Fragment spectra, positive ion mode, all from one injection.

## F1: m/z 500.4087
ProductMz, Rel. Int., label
441.3727, 72.3, C30H49O2+ loss of C2H5NO
423.3624, 98.7, C30H47O+ loss of C2H7NO2
215.1793, 47.0, C16H23+
203.1794, 76.2, C15H23+
163.1480, 72.1, C12H19+
149.1324, 48.1, C11H17+
135.1166, 52.0, C10H15+
109.1011, 53.2, C8H13+
107.0855, 48.7, C8H11+
95.0855, 100.0, C7H11+
Assignment: Ion formula probably C32H54NO3+. RT 7.1 min.

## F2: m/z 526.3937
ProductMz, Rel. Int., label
453.4083, 4.6, 
327.2000, 7.0, C14H31O8+
309.8084, 3.9, 
177.1124, 21.2, C8H17O4+
133.0858, 57.9, C6H13O3+
89.0597, 100.0, C4H9O2+
85.1012, 20.3, C6H13+
73.0287, 41.2, C3H5O2+
71.0858, 32.7, C5H11+
57.0704, 27.8, C4H9+
Assignment: Ion C26H56NO9+, likely [M+NH4]+ of C26H52O9; structure open. Likely class: Carboxylic acids and derivatives. RT 7.2 min.
Ranked candidates for C26H52O9 [M+NH4]+: CCCCCCCCCCCOCCOCCOCCOCCOCCOCCOCCOC=O (in silico): 0.09 | CCCCCCCCCCCC(=O)OCCOCCOCCOCCOCCOCCOCCO: 0.06 | none of these: 0.85

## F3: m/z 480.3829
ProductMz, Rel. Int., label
439.3576, 72.3, C30H47O2+ loss of C2H3N
421.3470, 57.8, C30H45O+ loss of C2H5NO
245.1899, 75.4, C17H25O+
219.1741, 43.3, C15H23O+
175.1481, 43.0, C13H19+
149.1326, 65.8, C11H17+
135.1167, 46.6, C10H15+
121.1012, 42.8, C9H13+
109.1011, 56.2, C8H13+
95.0855, 100.0, C7H11+
Assignment: Ion formula probably C32H50NO2+. RT 7.3 min.

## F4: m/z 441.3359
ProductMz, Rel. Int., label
395.3314, 63.8, C28H43O+ loss of CH2O2
203.1795, 95.2, C15H23+
191.1792, 58.1, C14H23+
191.1433, 62.7, C13H19O+
189.1636, 67.0, C14H21+
187.1480, 73.3, C14H19+
177.1638, 100.0, C13H21+
109.1012, 57.7, C8H13+
107.0855, 49.7, C8H11+
95.0853, 51.7, C7H11+
Assignment: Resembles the [M+H]+ spectrum of Ursolic acid (CC1CCC2(C(=O)O)CCC3(C)C(=CCC4C5(C)CCC(O)C(C)(C)C5CCC43C)C2C1C, m/z 457.3676); the precursor differs by -CH4. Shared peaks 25, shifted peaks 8. Ion C29H45O3+, neutral C29H44O3. Treat the relationship as a lead only. RT 7.6 min.

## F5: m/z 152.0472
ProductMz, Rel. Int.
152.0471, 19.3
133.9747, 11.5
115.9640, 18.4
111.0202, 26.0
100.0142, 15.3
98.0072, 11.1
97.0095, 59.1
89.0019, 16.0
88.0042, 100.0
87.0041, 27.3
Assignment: No confident match or formula. RT 7.6 min.

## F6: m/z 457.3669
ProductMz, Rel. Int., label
411.3619, 91.5, C29H47O+ loss of CH2O2
203.1794, 100.0, C15H23+
191.1791, 78.6, C14H23+
189.1640, 59.0, C14H21+
177.1642, 34.3, C13H21+
163.1480, 73.1, C12H19+
149.1320, 30.8, C11H17+
121.1009, 41.2, C9H13+
109.1013, 40.6, C8H13+
95.0854, 54.7, C7H11+
Assignment: Ion C30H49O3+, likely [M+H]+ of C30H48O3; structure open. Likely class: Prenol lipids. RT 7.6 min.
Ranked candidates for C30H48O3 [M+H]+: Oleanolic acid, CC1(C)CCC2(C(=O)O)CCC3(C)C(=CCC4C5(C)CCC(O)C(C)(C)C5CCC43C)C2C1: 0.30 | Ursolic acid, CC1CCC2(C(=O)O)CCC3(C)C(=CCC4C5(C)CCC(O)C(C)(C)C5CCC43C)C2C1C: 0.15 | CC(C)=C1CCC2(C(=O)O)CCC3(C)C(CCC4C5(C)CCC(O)C(C)(C)C5CCC43C)C12: 0.08 | 28-oxoallobetulin, CC1(C)CCC23CCC4(C)C(CCC5C6(C)CCC(O)C(C)(C)C6CCC54C)C2C1OC3=O: 0.04 | Maprounic acid, CC1(C)CCC2(C(=O)O)CC=C3C(C)(CCC4C3(C)CCC3C(C)(C)C(O)CCC43C)C2C1: 0.03 | none of these: 0.40

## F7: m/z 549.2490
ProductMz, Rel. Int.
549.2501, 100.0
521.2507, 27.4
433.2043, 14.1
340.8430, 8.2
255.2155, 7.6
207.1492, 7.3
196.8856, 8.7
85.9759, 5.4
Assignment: No confident match or formula. RT 7.6 min.

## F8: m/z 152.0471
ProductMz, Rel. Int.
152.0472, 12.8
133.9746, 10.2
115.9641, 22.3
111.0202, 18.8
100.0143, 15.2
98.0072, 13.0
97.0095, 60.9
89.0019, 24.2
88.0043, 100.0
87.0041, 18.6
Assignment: Unknown. RT 7.8 min.

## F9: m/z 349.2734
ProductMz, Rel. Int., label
349.2735, 100.0, C22H37O3+ precursor
293.2103, 15.3, C18H29O3+ loss of C4H8
180.1466, 4.1, 
179.1429, 64.9, C12H19O+
123.0804, 29.8, C8H11O+
90.9766, 17.7, 
89.0596, 5.8, 
82.9450, 5.6, 
81.0700, 4.2, C6H9+
80.9481, 4.3, 
Assignment: The ion is C22H37O3+. RT 7.8 min.
Ranked candidates for C22H36O3 [M+H]+: CCCC=Cc1oc(CCCCCCCCCCC(=O)O)c(C)c1C: 0.16 | none of these: 0.84

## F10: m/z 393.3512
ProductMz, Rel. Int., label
393.3518, 100.0, C29H45+ precursor
311.2722, 26.1, C23H35+ loss of C6H10
201.1638, 21.7, C15H21+
177.1637, 55.4, C13H21+
163.1480, 57.3, C12H19+
123.1167, 25.4, C9H15+
121.1012, 21.9, C9H13+
109.1012, 45.1, C8H13+
95.0855, 60.1, C7H11+
81.0700, 25.6, C6H9+
Assignment: The ion is C29H45+. RT 7.9 min.

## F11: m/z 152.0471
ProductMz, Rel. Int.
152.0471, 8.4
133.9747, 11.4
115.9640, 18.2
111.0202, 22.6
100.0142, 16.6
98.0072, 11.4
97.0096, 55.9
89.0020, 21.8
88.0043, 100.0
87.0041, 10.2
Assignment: Unknown. RT 8.0 min.

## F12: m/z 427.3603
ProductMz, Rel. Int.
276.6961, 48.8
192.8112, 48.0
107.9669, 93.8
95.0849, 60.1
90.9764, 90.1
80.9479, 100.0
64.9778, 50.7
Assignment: No annotation. RT 8.2 min.

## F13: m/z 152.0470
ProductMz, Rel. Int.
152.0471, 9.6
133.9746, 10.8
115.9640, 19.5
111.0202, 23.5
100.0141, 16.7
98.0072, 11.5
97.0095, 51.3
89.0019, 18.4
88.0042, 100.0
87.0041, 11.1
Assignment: Unknown. RT 8.2 min.

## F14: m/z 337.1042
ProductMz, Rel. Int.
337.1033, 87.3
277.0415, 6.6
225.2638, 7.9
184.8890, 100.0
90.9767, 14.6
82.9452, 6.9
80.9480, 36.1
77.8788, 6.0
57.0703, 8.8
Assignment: Not annotated. RT 8.2 min.

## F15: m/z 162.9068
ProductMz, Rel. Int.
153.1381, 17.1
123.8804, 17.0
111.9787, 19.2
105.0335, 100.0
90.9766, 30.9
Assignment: No confident match or formula. RT 8.4 min.

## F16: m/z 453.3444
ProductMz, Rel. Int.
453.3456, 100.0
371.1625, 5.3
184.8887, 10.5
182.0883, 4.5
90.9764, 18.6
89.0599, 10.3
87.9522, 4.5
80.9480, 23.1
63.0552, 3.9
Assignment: Unassigned. RT 8.5 min.

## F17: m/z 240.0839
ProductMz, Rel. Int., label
172.0969, 100.0, C8H14NO3+ loss of CHNaO2
158.0813, 29.8, C7H12NO3+ loss of C2H3NaO2
90.9767, 7.9, 
89.0598, 12.1, C4H9O2+
87.0441, 72.4, C4H7O2+
73.0285, 3.5, 
Assignment: The ion is C9H15NNaO5+. Another ion of the same compound would help confirm this. RT 9.0 min.

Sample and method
Organism or sample type: Mus musculus
Mass spectrometer: Q Exactive
Preparation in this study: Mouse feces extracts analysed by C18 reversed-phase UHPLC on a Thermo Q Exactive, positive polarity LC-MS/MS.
Material: feces
Genotype: wild type
Medium: normal chow diet
Title: SEED - Fpr1
